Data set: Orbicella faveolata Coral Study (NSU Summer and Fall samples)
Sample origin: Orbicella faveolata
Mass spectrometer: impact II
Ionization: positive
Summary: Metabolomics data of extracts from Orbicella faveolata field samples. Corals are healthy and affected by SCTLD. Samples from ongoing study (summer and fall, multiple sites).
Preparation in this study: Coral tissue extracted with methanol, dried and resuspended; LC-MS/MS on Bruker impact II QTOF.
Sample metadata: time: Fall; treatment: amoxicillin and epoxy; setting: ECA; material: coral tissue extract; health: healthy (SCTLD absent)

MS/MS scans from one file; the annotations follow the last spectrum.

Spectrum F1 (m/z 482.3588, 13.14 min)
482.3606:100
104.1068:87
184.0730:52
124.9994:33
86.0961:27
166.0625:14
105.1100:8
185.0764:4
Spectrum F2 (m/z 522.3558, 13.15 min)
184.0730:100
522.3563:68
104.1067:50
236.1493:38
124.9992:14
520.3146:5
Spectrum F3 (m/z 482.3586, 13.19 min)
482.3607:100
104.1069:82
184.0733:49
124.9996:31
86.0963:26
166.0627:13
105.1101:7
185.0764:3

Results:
F1 (482.3588): Fragment formulas: 166.0625 C5H13NO3P+, 124.9994 C2H6O4P+, 104.1068 C5H14NO+, 86.0961 C5H12N+. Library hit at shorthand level: LPC O-16:0 | C24H52NO6P | [M+H]+. Belongs to ether lysophosphatidylcholine.
F2 (522.3558): Lipid: LPC 18:1 (C26H52NO7P, [M+H]+).
F3 (482.3586): Lipid LPC O-16:0 (C24H52NO6P, [M+H]+), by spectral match.
